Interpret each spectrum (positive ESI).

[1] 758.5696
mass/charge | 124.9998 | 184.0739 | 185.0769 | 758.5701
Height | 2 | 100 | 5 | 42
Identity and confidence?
Level 3: PC 34:2 | C42H80NO8P | [M+H]+. Sum composition; the individual chains are not resolved. Retention time: 11.3 min.
Fragment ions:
184.0739 C5H15NO4P+
758.5701 C42H81NO8P+ (precursor)

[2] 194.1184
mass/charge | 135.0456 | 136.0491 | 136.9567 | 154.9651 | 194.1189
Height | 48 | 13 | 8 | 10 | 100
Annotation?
Ion formula C11H16NO2+; adduct and structure open. (p = 0.93). Retention time: 11.6 min.
Fragment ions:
135.0456 C8H7O2+ (C3H9N lost)
194.1189 C11H16NO2+ (precursor)

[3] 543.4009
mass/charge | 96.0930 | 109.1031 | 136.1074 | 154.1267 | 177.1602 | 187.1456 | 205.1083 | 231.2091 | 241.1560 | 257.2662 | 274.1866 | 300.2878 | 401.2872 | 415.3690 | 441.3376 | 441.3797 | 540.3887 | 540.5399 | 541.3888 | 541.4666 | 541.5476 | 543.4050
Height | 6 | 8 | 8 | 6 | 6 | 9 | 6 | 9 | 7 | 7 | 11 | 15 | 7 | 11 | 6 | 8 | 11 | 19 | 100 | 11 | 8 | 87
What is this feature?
Unassigned. Retention time: 12.1 min.

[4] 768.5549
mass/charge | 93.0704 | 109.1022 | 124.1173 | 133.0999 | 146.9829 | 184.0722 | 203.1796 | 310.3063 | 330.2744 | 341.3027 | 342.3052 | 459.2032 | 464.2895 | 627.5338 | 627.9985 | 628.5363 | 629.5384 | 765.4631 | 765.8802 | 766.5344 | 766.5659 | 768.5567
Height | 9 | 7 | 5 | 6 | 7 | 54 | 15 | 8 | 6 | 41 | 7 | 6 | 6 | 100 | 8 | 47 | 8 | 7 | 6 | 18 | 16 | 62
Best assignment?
Ion formula C43H79NO8P+; adduct and structure open. Class: Glycerophospholipids. (p = 1.00). Retention time: 12.2 min.
Fragment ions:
93.0704 C7H9+
109.1022 C8H13+
768.5567 C43H79NO8P+ (precursor)

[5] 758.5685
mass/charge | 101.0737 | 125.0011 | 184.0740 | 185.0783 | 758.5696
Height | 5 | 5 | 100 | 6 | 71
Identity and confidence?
phosphatidylcholine; PC 34:2; C42H80NO8P; [M+H]+. Retention time: 12.7 min.
Fragment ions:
125.0011 C2H6O4P+
184.0740 C5H15NO4P+
758.5696 C42H81NO8P+ (precursor)

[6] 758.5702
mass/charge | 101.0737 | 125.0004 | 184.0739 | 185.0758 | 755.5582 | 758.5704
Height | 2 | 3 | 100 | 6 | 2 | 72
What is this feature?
Level 3: PC 34:2 | C42H80NO8P | [M+H]+. Retention time: 12.7 min.
Fragment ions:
184.0739 C5H15NO4P+
758.5704 C42H81NO8P+ (precursor)

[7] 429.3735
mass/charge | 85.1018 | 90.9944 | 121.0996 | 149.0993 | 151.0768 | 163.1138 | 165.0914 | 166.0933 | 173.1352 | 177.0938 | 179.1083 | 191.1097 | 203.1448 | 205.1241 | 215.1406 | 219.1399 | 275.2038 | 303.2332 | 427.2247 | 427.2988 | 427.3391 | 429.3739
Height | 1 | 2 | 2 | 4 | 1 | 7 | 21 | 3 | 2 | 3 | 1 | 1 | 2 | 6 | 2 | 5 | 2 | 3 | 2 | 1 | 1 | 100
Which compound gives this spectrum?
Ion formula C29H49O2+; adduct and structure open. (p = 0.98). Retention time: 12.8 min.
Fragment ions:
85.1018 C6H13+
151.0768 C9H11O2+
163.1138 C11H15O+
165.0914 C10H13O2+
179.1083 C11H15O2+
203.1448 C14H19O+
205.1241 C13H17O2+
219.1399 C14H19O2+
275.2038 C18H27O2+
303.2332 C20H31O2+
429.3739 C29H49O2+ (precursor)

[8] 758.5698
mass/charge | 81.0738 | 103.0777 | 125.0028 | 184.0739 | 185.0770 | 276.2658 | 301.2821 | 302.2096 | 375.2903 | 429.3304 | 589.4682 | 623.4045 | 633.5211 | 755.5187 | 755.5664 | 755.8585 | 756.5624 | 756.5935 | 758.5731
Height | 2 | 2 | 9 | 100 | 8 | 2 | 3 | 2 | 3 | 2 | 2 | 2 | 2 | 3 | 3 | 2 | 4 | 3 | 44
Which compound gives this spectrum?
Level 3: PC 34:2 | C42H80NO8P | [M+H]+. Retention time: 13.1 min.
Fragment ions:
184.0739 C5H15NO4P+
758.5731 C42H81NO8P+ (precursor)

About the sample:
Organism: Mus musculus
Instrument: maXis
Preparation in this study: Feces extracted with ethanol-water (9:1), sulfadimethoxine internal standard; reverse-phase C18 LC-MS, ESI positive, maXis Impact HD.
Sample metadata: treatment: high-fat diet; material: feces; health: T1d, NASH driven HCC; genotype: wild type; time: 6 months; extract: ethanol-water (9:1); method: reverse phase C18, ESI positive, maXis Impact HD; antibiotics: none; strain: C57Bl/6
Data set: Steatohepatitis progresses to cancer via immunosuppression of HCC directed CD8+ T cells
